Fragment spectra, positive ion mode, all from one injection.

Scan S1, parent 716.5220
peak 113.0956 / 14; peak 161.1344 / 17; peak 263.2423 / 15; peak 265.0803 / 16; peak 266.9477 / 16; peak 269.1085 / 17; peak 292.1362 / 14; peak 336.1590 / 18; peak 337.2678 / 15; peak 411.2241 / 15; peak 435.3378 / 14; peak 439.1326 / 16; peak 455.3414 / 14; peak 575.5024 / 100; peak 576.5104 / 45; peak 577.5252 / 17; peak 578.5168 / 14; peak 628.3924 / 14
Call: PE 34:2, C39H74NO8P, [M+H]+; phosphatidylethanolamine by its class-specific fragments. RT = 10.6 min.
Assigned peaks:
  113.0956: C7H13O+
  575.5024: C37H67O4+
  576.5104: C33H71NO4P+

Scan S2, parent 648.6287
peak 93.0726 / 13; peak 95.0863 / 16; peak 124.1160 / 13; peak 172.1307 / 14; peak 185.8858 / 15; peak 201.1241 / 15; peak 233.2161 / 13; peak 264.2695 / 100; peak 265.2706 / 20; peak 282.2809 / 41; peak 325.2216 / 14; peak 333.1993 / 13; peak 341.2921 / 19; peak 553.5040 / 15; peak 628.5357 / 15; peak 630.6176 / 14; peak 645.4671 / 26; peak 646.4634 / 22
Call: ceramide; Cer 18:1;O2/24:1; C42H81NO3; [M+H]+. RT = 11.2 min.
Assigned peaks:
  95.0863: C7H11+
  264.2695: C18H34N+
  282.2809: C18H36NO+
  630.6176: C42H80NO2+

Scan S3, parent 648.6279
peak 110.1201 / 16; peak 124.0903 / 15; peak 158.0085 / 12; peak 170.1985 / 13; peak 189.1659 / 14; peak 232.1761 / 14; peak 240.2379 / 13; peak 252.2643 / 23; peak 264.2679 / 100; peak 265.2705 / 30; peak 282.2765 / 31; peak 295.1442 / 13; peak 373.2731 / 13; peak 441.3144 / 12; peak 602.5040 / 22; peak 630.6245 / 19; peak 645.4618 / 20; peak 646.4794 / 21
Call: Fragments are those of a ceramide. Mass fits Cer 18:1;O2/24:1, C42H81NO3, as [M+H]+. RT = 11.1 min.
Assigned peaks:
  264.2679: C18H34N+
  282.2765: C18H36NO+

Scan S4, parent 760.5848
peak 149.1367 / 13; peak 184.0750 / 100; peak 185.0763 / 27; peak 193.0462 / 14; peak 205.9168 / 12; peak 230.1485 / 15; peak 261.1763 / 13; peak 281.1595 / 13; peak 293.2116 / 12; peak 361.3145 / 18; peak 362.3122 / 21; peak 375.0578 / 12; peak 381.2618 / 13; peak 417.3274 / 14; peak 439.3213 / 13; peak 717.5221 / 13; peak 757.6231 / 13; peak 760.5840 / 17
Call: phosphatidylcholine; PC 34:1; C42H82NO8P; [M+H]+. Only the total of carbons and double bonds is known. RT = 9.7 min.
Assigned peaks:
  184.0750: C12H10NO+
  293.2116: C18H29O3+
  381.2618: C22H37O5+
  439.3213: C25H46NO3P+•
  760.5840: C42H83NO8P+ (precursor)

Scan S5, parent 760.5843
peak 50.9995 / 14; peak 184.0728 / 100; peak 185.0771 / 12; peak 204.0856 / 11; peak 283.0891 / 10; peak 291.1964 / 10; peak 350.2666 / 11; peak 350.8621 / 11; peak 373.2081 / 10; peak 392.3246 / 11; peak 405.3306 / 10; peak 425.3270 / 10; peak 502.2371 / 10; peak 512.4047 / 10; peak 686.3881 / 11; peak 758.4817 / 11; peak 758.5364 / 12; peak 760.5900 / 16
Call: phosphatidylcholine; PC 34:1; C42H82NO8P; [M+H]+. RT = 9.7 min.
Assigned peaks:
  184.0728: C5H15NO4P+
  204.0856: C8H14NO5+
  291.1964: C18H27O3+
  350.2666: C21H36NO3+
  425.3270: C25H45O5+
  512.4047: C26H59NO6P+
  760.5900: C42H83NO8P+ (precursor)

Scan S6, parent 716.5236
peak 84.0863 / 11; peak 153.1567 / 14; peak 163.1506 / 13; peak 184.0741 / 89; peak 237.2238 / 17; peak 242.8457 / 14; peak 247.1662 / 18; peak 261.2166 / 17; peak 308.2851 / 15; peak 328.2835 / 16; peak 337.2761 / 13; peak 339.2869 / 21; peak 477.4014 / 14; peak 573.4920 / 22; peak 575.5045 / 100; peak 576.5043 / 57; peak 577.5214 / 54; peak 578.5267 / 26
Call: The ion is C39H75NO8P+. Class: Glycerophospholipids. Confidence 0.99. RT = 10.0 min.
Assigned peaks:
  328.2835: C19H38NO3+
  339.2869: C21H39O3+
  575.5045: C37H67O4+
  577.5214: C37H69O4+

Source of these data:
Sample origin: Pseudomonas aeruginosa
Instrument: maXis
Treatment: no bicarbonate (control)
Strain: PAO1
Dataset: Bicarbonate and Pseudomonas 3D
